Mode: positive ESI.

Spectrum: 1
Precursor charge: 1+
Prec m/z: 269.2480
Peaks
(55.0548) 34 "C4H7+"; (57.0705) 21 "C4H9+"; (67.0547) 61 "C5H7+"
(69.0704) 40 "C5H9+"; (79.0546) 33 "C6H7+"; (81.0702) 90 "C6H9+"
(83.0859) 27 "C6H11+"; (87.0443) 75 "C4H7O2+"; (93.0702) 45 "C7H9+"
(95.0858) 100 "C7H11+"; (97.1015) 29 "C7H13+"; (101.0602) 25 "C5H9O2+"
(107.0859) 36 "C8H11+"; (109.1016) 44 "C8H13+"; (121.1017) 94 "C9H13+"
(135.1174) 71 "C10H15+"; (149.1330) 24; (269.2482) 27 "precursor"
Call: Ion formula C17H33O2+; adduct and structure open. Confidence 1.00. tR 5.3 min.

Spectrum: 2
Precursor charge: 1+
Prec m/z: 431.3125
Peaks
(60.0450) 13 "C2H6NO+"; (83.0858) 5 "C6H11+"; (90.9768) 29
(97.1015) 5 "C7H13+"; (106.0502) 56 "C3H8NO3+"; (116.0347) 18 "C4H6NO3+"
(145.0613) 100 "C5H9N2O3+"; (146.0645) 5; (158.9644) 20
(163.0714) 8 "C5H11N2O4+"; (226.9519) 18; (233.2269) 5 "C17H29+"
(280.2641) 19 "C18H34NO+"; (298.2747) 21 "C18H36NO2+"; (299.2784) 5
(326.2697) 28 "C19H36NO3+"; (395.2911) 8 "C22H39N2O4+ (loss of 2 H2O)"; (413.3021) 15 "C22H41N2O5+ (loss of H2O)"
Call: Ion C22H43N2O6+, likely [M+H]+ of C22H42N2O6; structure open. Likely class: Carboxylic acids and derivatives. Confidence 0.99. tR 5.3 min.
Chance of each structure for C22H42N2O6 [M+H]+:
N-3-hydroxy-13-methyl-hexadecanoyl glycyl-serine, CC(C)CCCCCCCCCCCC(O)CC(=O)NCC(=O)NC(CO)C(=O)O 0.30
CCCCCCCCCCCCCCC(O)CC(=O)NCC(=O)NC(CO)C(=O)O (in silico) 0.03
CCCC(C)CCCCCCCCCC(O)CC(=O)NCC(=O)NC(CO)C(=O)O 0.03
other 0.64

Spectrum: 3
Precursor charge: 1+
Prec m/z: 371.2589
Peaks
(67.0547) 13 "C5H7+"; (81.0339) 23 "C5H5O+"; (81.0702) 24 "C6H9+"
(90.9769) 15; (95.0858) 27 "C7H11+"; (97.0651) 12 "C6H9O+"
(107.0858) 14 "C8H11+"; (109.1016) 14 "C8H13+"; (121.1015) 17 "C9H13+"
(149.0965) 13 "C10H13O+"; (157.1015) 12 "C12H13+"; (161.0965) 12 "C11H13O+"
(175.1124) 12 "C12H15O+"; (175.1487) 15 "C13H19+"; (217.1596) 13 "C15H21O+"
(235.1698) 43 "C15H23O2+"; (353.2491) 12 "C24H33O2+ (loss of H2O)"; (371.2590) 100 "precursor"
Call: Ion formula C24H35O3+; adduct and structure open. Confidence 1.00. tR 5.3 min.

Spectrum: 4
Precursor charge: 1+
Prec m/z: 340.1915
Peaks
(62.9823) 20; (69.0704) 10 "C5H9+"; (84.0811) 11 "C5H10N+"
(86.0967) 15 "C5H12N+"; (112.0761) 100 "C6H10NO+"; (113.0796) 5
(131.0497) 51 "C9H7O+"; (132.0534) 5; (135.0448) 6 "C8H7O2+"
(138.0919) 15 "C8H12NO+"; (161.0601) 35 "C10H9O2+"; (164.1074) 10 "C10H14NO+"
(179.1312) 45 "C11H17NO+•"; (180.1349) 5; (227.1080) 7 "C15H15O2+"
(255.1029) 5 "C16H15O3+ (loss of C5H11N)"; (323.1965) 23; (340.1915) 82 "precursor"
Call: Ion formula C21H26NO3+; adduct and structure open. Confidence 0.99. tR 5.4 min.

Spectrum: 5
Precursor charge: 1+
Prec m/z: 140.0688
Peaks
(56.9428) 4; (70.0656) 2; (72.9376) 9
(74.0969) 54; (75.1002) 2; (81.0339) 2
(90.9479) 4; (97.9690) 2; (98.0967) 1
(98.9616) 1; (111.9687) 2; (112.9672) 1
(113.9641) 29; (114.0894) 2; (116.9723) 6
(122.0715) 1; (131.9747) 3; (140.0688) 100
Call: Unknown. tR 5.4 min.

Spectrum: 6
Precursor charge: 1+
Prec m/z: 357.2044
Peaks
(69.0705) 9 "C5H9+"; (90.9769) 13; (95.0858) 15 "C7H11+"
(97.1013) 11 "C7H13+"; (107.0858) 14 "C8H11+"; (119.0860) 14 "C9H11+"
(121.1016) 9 "C9H13+"; (123.0421) 13 "C5H8NaO2+"; (133.1018) 9 "C10H13+"
(135.1175) 9 "C10H15+"; (175.1488) 9 "C13H19+"; (217.1595) 12 "C15H21O+"
(220.9351) 11; (257.1517) 100 "C15H22NaO2+"; (258.1555) 28
(317.2070) 15; (341.2520) 12; (357.2047) 28 "precursor"
Call: Ion C20H30NaO4+, likely [M+Na]+ of C20H30O4; structure open. Confidence 0.96. tR 5.4 min.
Chance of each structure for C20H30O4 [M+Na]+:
CC=C(C)C(=O)OC1C=C(C(=O)O)CCC=C(C)CCCC1(C)C 0.23
Lapidine, CC=C(C)C(=O)OC1CC(C)=CC(=O)C2(C)CCC(O)(C(C)C)C12 0.08
other 0.69

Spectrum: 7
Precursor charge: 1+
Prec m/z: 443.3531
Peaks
(67.0548) 7 "C5H7+"; (69.0704) 16 "C5H9+"; (81.0703) 24 "C6H9+"
(83.0860) 5 "C6H11+"; (90.9769) 6; (93.0701) 8 "C7H9+"
(95.0858) 23 "C7H11+"; (97.1016) 9 "C7H13+"; (107.0859) 7 "C8H11+"
(109.1015) 9 "C8H13+"; (121.1016) 9 "C9H13+"; (123.1172) 7 "C9H15+"
(137.1333) 5 "C10H17+"; (149.0965) 10 "C10H13O+"; (165.0916) 100 "C10H13O2+"
(166.0949) 11; (205.1232) 9 "C13H17O2+"; (377.2675) 12
Call: Ion formula C29H47O3+; adduct and structure open. Confidence 1.00. tR 5.5 min.
Chance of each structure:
13'-carboxy-alpha-tocopherol, Cc1c(C)c2c(c(C)c1O)CCC(C)(CCCC(C)CCCC(C)CCCC(C)C(=O)O)O2 as [M+H-H2O]+ 0.17
CC(C)=CCCC(C)=CCCC(C)=CCCC(C)(O)CCc1c(C)c(O)c(C)c(C)c1O as [M+H]+ 0.06
CC(C=O)=CCCC(C)CCCC(C)CCCC1(C)CCc2c(C)c(O)c(C)c(C)c2O1 as [M+H]+ (in silico) 0.04
other 0.73

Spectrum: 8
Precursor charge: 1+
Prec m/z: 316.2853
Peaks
(57.0705) 20 "C4H9+"; (60.0450) 21; (67.0548) 23 "C5H7+"
(69.0704) 41 "C5H9+"; (71.0860) 27 "C5H11+"; (81.0338) 100 "C5H5O+"
(81.0703) 51 "C6H9+"; (83.0858) 34 "C6H11+"; (91.8888) 33
(93.0700) 31 "C7H9+"; (95.0858) 61 "C7H11+"; (109.1016) 63 "C8H13+"
(121.1016) 30 "C9H13+"; (132.9881) 24; (133.1018) 34 "C10H13+"
(147.1177) 24 "C11H15+"; (236.0136) 20; (298.3112) 40
Call: Ion formula C18H38NO3+; adduct and structure open. Likely class: Fatty Acyls. Confidence 0.97. tR 5.5 min.

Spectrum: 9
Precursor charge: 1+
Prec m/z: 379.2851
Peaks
(67.0547) 57 "C5H7+"; (79.0546) 15 "C6H7+"; (81.0339) 27
(81.0702) 96 "C6H9+"; (93.0702) 19 "C7H9+"; (95.0494) 13
(95.0858) 100 "C7H11+"; (107.0859) 13 "C8H11+"; (109.1015) 48 "C8H13+"
(113.0601) 19; (119.0861) 17 "C9H11+"; (121.1017) 30 "C9H13+"
(123.1172) 30 "C9H15+"; (131.0861) 19 "C10H11+"; (133.1017) 17 "C10H13+"
(135.1174) 15 "C10H15+"; (145.1019) 15 "C11H13+"; (301.2532) 31
Call: Level 3: related to MG 18:3, with +C2H2 (+26.0157 Da). 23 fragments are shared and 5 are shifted. So [M+H]+ of C23H38O4. The formula is firmer than the structure. tR 5.5 min.

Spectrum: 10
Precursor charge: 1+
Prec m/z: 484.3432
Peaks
(81.0702) 19 "C6H9+"; (107.0859) 14 "C8H11+"; (110.0604) 100 "C6H8NO+"
(121.1016) 18 "C9H13+"; (133.1017) 15 "C10H13+"; (135.1174) 25 "C10H15+"
(147.1174) 16 "C11H15+"; (161.1329) 16 "C12H17+"; (192.1026) 33 "C11H14NO2+"
(211.1488) 21 "C16H19+"; (215.1799) 21 "C16H23+"; (229.1591) 16 "C16H21O+"
(313.2744) 29; (321.2584) 46 "C24H33+"; (339.2691) 69 "C24H35O+"
(340.2728) 18; (448.3218) 67 "C30H42NO2+ (loss of 2 H2O)"; (449.3248) 20
Call: Level 3: related to the [M+H]+ ion of Phe-DCA, CC(CCC(=O)NC(Cc1ccccc1)C(=O)O)C1CCC2C3CCC4CC(O)CCC4(C)C3CC(O)C12C, with -C3H4O (-56.0262 Da). 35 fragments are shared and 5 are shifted. So [M+H]+ of C30H45NO4. Treat the relationship as a lead only. tR 5.5 min.

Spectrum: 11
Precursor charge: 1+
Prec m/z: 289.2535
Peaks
(81.0702) 87 "C6H9+"; (85.1015) 42 "C6H13+"; (90.9768) 39
(93.0702) 40 "C7H9+"; (95.0858) 100 "C7H11+"; (97.1015) 37 "C7H13+"
(107.0859) 68 "C8H11+"; (109.1016) 75 "C8H13+"; (121.1016) 68 "C9H13+"
(123.1172) 36 "C9H15+"; (133.1018) 36 "C10H13+"; (135.1175) 42 "C10H15+"
(149.1330) 62 "C11H17+"; (161.1329) 41 "C12H17+"; (271.2274) 75
(271.2425) 47 "C20H31+ (loss of H2O)"; (272.2309) 34; (289.2534) 91 "precursor"
Call: Ion formula C20H33O+; adduct and structure open. Confidence 1.00. tR 5.5 min.

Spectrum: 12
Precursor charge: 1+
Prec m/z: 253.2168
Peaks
(55.0549) 30 "C4H7+"; (57.0705) 48 "C4H9+"; (67.0549) 37 "C5H7+"
(69.0704) 46 "C5H9+"; (79.0546) 17 "C6H7+"; (81.0702) 43 "C6H9+"
(83.0859) 38 "C6H11+"; (85.1015) 100 "C6H13+"; (93.0702) 13 "C7H9+"
(95.0858) 61 "C7H11+"; (97.1016) 29 "C7H13+"; (107.0859) 31 "C8H11+"
(109.1017) 35 "C8H13+"; (113.0964) 59 "C7H13O+"; (119.0862) 14 "C9H11+"
(123.1174) 15 "C9H15+"; (133.1018) 15 "C10H13+"; (147.1176) 13
Call: Ion formula C16H29O2+; adduct and structure open. Confidence 1.00. tR 5.5 min.

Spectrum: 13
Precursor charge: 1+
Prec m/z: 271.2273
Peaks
(57.0705) 38 "C4H9+"; (62.0606) 24; (69.0704) 36 "C5H9+"
(81.0702) 51 "C6H9+"; (83.0859) 43 "C6H11+"; (85.1015) 100 "C6H13+"
(95.0858) 73 "C7H11+"; (97.1014) 39 "C7H13+"; (107.0860) 30 "C8H11+"
(109.1016) 46 "C8H13+"; (113.0965) 85 "C7H13O+"; (121.1017) 29 "C9H13+"
(123.1173) 29 "C9H15+"; (135.1174) 24 "C10H15+"; (147.1175) 26 "C11H15+"
(161.1328) 26; (217.1957) 25 "C16H25+ (loss of 3 H2O)"; (271.2274) 45 "precursor"
Call: Ion C16H31O3+, likely [M+H]+ of C16H30O3; structure open. Confidence 0.95. tR 5.5 min.
Chance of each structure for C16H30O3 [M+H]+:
10-keto palmitic acid, CCCCCCC(=O)CCCCCCCCC(=O)O 0.30
other 0.70

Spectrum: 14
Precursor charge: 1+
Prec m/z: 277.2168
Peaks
(64.9780) 25; (67.0548) 47 "C5H7+"; (69.0704) 23 "C5H9+"
(71.0860) 62 "C5H11+"; (79.0546) 46 "C6H7+"; (81.0702) 88 "C6H9+"
(93.0702) 100 "C7H9+"; (95.0858) 77 "C7H11+"; (99.0807) 28 "C6H11O+"
(105.0704) 23 "C8H9+"; (107.0859) 63 "C8H11+"; (109.1017) 29 "C8H13+"
(119.0858) 23 "C9H11+"; (121.1017) 85 "C9H13+"; (135.1174) 94 "C10H15+"
(149.1331) 40 "C11H17+"; (179.1437) 85 "C12H19O+ (loss of C6H10O)"; (277.2169) 76 "precursor"
Call: Ion formula C18H29O2+; adduct and structure open. Confidence 1.00. tR 5.5 min.

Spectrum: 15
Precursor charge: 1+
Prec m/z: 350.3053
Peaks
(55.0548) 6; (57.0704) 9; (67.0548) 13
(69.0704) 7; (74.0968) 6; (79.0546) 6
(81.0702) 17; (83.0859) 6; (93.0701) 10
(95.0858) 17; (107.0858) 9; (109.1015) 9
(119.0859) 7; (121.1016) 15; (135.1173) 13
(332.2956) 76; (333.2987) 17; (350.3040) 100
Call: Unassigned. tR 5.6 min.

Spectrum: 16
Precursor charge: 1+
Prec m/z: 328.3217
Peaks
(57.0705) 8 "C4H9+"; (58.0657) 18 "C3H8N+"; (60.0449) 3 "C2H6NO+"
(67.0547) 4 "C5H7+"; (71.0860) 7 "C5H11+"; (76.0397) 10 "C2H6NO2+"
(81.0702) 7 "C6H9+"; (83.0858) 3 "C6H11+"; (85.1014) 4 "C6H13+"
(95.0858) 8 "C7H11+"; (97.1014) 3 "C7H13+"; (104.0709) 25 "C4H10NO2+"
(109.1015) 4 "C8H13+"; (121.1017) 4 "C9H13+"; (135.1173) 4 "C10H15+"
(252.2687) 4 "C17H34N+ (loss of C3H8O2)"; (312.2901) 7 "C19H38NO2+ (loss of CH4)"; (328.3217) 100 "precursor"
Call: Ion C20H42NO2+, likely [M+H]+ of C20H41NO2; structure open. Confidence 0.70. tR 5.6 min.
Chance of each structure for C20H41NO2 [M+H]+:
carboxymethyl-hexadecyl-dimethylazanium, CCCCCCCCCCCCCCCC[N+](C)(C)CC(=O)[O-] 0.11
other 0.89

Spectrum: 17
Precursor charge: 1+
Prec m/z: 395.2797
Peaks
(67.0547) 19 "C5H7+"; (71.0860) 71 "C5H11+"; (79.0546) 11 "C6H7+"
(81.0339) 26 "C5H5O+"; (81.0702) 24 "C6H9+"; (83.0495) 11 "C5H7O+"
(93.0702) 19 "C7H9+"; (95.0858) 22 "C7H11+"; (99.0807) 50 "C6H11O+"
(107.0859) 12 "C8H11+"; (109.1016) 12 "C8H13+"; (119.0859) 12 "C9H11+"
(121.1016) 13 "C9H13+"; (135.1173) 11 "C10H15+"; (153.1279) 14 "C10H17O+"
(203.1439) 18 "C14H19O+"; (317.2482) 100 "C21H33O2+ (loss of C2H6O3)"; (318.2520) 24
Call: Ion C23H39O5+, likely [M+H]+ of C23H38O5; structure open. Another ion of the same compound would help confirm this. Confidence 0.90. tR 5.6 min.

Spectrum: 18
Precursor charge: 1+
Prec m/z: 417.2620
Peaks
(71.0860) 1 "C5H11+"; (74.0970) 1; (85.1015) 1 "C6H13+"
(95.0858) 1 "C7H11+"; (97.1012) 1 "C7H13+"; (125.0212) 1 "C4H6NaO3+"
(129.0551) 1 "C6H9O3+"; (137.0601) 1 "C8H9O2+"; (177.0916) 1 "C11H13O2+"
(260.9831) 1; (315.2303) 11 "C19H32NaO2+"; (316.2326) 2
(339.2302) 4 "C21H32NaO2+ (loss of C2H6O3)"; (340.2339) 1; (357.2408) 9 "C21H34NaO3+ (loss of C2H4O2)"
(358.2444) 3; (359.2565) 2 "C21H36NaO3+ (loss of C2H2O2)"; (417.2621) 100 "precursor"
Call: Ion C23H38NaO5+, likely [M+Na]+ of C23H38O5; structure open. Confidence 0.93. tR 5.6 min.

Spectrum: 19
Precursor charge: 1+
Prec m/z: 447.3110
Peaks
(83.0860) 7 "C6H11+"; (95.0859) 13 "C7H11+"; (99.0444) 13 "C5H7O2+"
(105.0291) 6; (109.0307) 7; (115.8873) 7
(121.1017) 7 "C9H13+"; (137.0606) 7 "C8H9O2+"; (147.1175) 17 "C11H15+"
(149.0970) 18 "C10H13O+"; (161.1333) 18 "C12H17+"; (173.1333) 10 "C13H17+"
(175.9091) 7; (255.2113) 100 "C19H27+"; (256.2150) 15
(273.2218) 97 "C19H29O+"; (274.2261) 16; (447.3128) 16 "precursor"
Call: Ion C27H43O5+, likely [M+H]+ of C27H42O5; structure open. Confidence 0.94. tR 5.6 min.
Chance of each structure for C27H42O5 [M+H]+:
CC1COC2(OC3CC4C5CCC6CC(O)CCC6(C)C5CCC4(C)C3C2C)C(O)C1=O 0.30
CC1C2C(CC3C4CCC5CC(O)CCC5(C)C4CCC32C)OC12CCC(C(=O)O)CO2 (in silico) 0.04
other 0.66

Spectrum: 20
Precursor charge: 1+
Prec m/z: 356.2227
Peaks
(57.0705) 13 "C4H9+"; (67.0547) 9 "C5H7+"; (74.0969) 15 "C4H12N+"
(86.0967) 4 "C5H12N+"; (90.9768) 6; (91.0544) 6 "C7H7+"
(91.8881) 5; (93.0702) 4 "C7H9+"; (107.0859) 5 "C8H11+"
(131.0496) 10 "C9H7O+"; (133.1017) 12 "C10H13+"; (135.0446) 100 "C8H7O2+"
(135.1173) 21 "C10H15+"; (136.0482) 7; (161.0601) 6 "C10H9O2+"
(234.1859) 4 "C15H24NO+"; (255.1381) 12 "C17H19O2+"; (356.2235) 6 "precursor"
Call: Ion formula C22H30NO3+; adduct and structure open. Confidence 1.00. tR 5.7 min.

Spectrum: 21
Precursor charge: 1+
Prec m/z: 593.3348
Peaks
(164.9212) 2; (180.1026) 59 "C10H14NO2+"; (181.1058) 5
(273.1605) 4; (301.1554) 100 "C17H21N2O3+"; (302.1588) 21
(305.1866) 2
Call: Ion formula C33H45N4O6+; adduct and structure open. Confidence 1.00. tR 5.7 min.

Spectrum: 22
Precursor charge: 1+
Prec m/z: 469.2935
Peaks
(57.0341) 4 "C3H5O+"; (57.0705) 3; (67.0548) 3
(71.0861) 4; (74.0969) 4; (81.0703) 4
(83.0859) 5 "C6H11+"; (89.0601) 3; (90.9768) 4
(95.0858) 6 "C7H11+"; (97.1016) 10 "C7H13+"; (98.9844) 47 "H4O4P+"
(111.1175) 3; (121.1016) 3; (123.1174) 3
(155.0108) 100 "C3H8O5P+"; (173.0217) 19 "C3H10O6P+"; (229.0474) 15 "C6H14O7P+"
Call: Lipid LPG O-16:1 (C22H45O8P, [M+H]+); chains and positions are not fixed. Confidence 0.91. tR 5.7 min.

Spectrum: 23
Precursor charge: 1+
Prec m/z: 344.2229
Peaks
(69.0704) 14 "C5H9+"; (76.0397) 49 "C2H6NO2+"; (81.0702) 8 "C6H9+"
(83.0859) 5 "C6H11+"; (84.0811) 21 "C5H10N+"; (86.0967) 92 "C5H12N+"
(87.1000) 6; (95.0858) 8 "C7H11+"; (97.1015) 7 "C7H13+"
(98.0967) 10 "C6H12N+"; (112.0760) 23 "C6H10NO+"; (121.1016) 7 "C9H13+"
(135.0446) 100 "C8H7O2+"; (135.1173) 5 "C10H15+"; (136.0479) 10
(222.1857) 7 "C14H24NO+"; (326.2696) 10; (344.2230) 79 "precursor"
Call: Ion C21H30NO3+, likely [M+H]+ of C21H29NO3; structure open. Confidence 0.98. tR 5.7 min.
Chance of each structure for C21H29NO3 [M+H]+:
Piperolein B, O=C(CCCCCCC=Cc1ccc2c(c1)OCO2)N1CCCCC1 0.30
CC(CCCCC=Cc1ccc2c(c1)OCO2)C(=O)N1CCCCC1 (in silico) 0.03
other 0.67

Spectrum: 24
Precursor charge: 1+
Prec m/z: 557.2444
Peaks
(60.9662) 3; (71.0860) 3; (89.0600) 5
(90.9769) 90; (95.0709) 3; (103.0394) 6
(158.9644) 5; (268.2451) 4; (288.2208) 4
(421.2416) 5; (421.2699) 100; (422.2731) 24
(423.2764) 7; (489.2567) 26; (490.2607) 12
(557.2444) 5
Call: No annotation. tR 5.7 min.

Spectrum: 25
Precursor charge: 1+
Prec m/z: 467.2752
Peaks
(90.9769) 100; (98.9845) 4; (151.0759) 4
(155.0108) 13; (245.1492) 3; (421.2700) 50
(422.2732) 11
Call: Unknown. tR 5.7 min.

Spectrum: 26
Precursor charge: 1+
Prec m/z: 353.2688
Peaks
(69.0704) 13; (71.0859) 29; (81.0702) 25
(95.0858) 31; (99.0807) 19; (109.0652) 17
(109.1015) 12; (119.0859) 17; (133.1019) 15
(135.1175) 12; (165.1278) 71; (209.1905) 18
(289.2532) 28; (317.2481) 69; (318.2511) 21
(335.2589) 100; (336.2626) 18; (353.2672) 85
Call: Unassigned. tR 5.7 min.

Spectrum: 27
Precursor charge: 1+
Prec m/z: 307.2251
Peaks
(55.0548) 10 "C4H7+"; (57.0705) 8 "C4H9+"; (67.0548) 21 "C5H7+"
(69.0704) 15 "C5H9+"; (79.0546) 9 "C6H7+"; (81.0702) 33 "C6H9+"
(83.0858) 14 "C6H11+"; (90.9769) 12; (91.8890) 6
(93.0702) 20 "C7H9+"; (95.0858) 39 "C7H11+"; (107.0858) 8 "C8H11+"
(109.1017) 20 "C8H13+"; (121.1016) 13 "C9H13+"; (135.1172) 7 "C10H15+"
(151.0969) 8; (151.1488) 6 "C11H19+"; (307.2252) 100 "precursor"
Call: Ion formula C17H32NaO3+; adduct and structure open. Another ion of the same compound would help confirm this. Confidence 0.90. tR 5.8 min.

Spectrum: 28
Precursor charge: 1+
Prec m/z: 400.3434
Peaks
(57.0705) 4; (60.0814) 12 "C3H10N+"; (71.0859) 4 "C5H11+"
(72.0813) 12 "C4H10N+"; (81.0703) 5 "C6H9+"; (85.0287) 100 "C4H5O2+"
(86.0321) 5; (91.8887) 4; (95.0858) 9 "C7H11+"
(109.1016) 4 "C8H13+"; (118.0867) 12 "C5H12NO2+"; (121.1016) 4 "C9H13+"
(135.1174) 3; (149.0967) 6 "C10H13O+"; (333.2405) 10
(341.2688) 4 "C20H37O4+ (loss of C3H9N)"; (359.2946) 4; (400.3427) 37 "precursor"
Call: Fragments are those of a acylcarnitine. Mass fits CAR 16:0, C23H45NO4, as [M+H]+. Branching and the place of the chain on the backbone are not determined. tR 5.8 min.

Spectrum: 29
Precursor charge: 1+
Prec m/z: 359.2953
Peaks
(67.0547) 27 "C5H7+"; (81.0702) 79 "C6H9+"; (83.0858) 29 "C6H11+"
(95.0858) 100 "C7H11+"; (107.0859) 42 "C8H11+"; (109.1016) 56 "C8H13+"
(121.1017) 79 "C9H13+"; (123.1173) 32 "C9H15+"; (135.0447) 39 "C8H7O2+"
(135.1174) 96 "C10H15+"; (149.1329) 87 "C11H17+"; (163.0758) 44 "C10H11O2+"
(163.1485) 47 "C12H19+"; (177.1281) 29 "C12H17O+"; (177.1646) 32 "C13H21+"
(195.1387) 33 "C12H19O2+"; (319.2255) 75; (359.2954) 77 "precursor"
Call: Ion formula C24H39O2+; adduct and structure open. Confidence 1.00. tR 5.8 min.

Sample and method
Organism: Homo sapiens
Mass spectrometer: Q Exactive
Material: feces
Material form: aqueous
Treatment: omnivore diet
Extract: methanol-water (1:1)
Method: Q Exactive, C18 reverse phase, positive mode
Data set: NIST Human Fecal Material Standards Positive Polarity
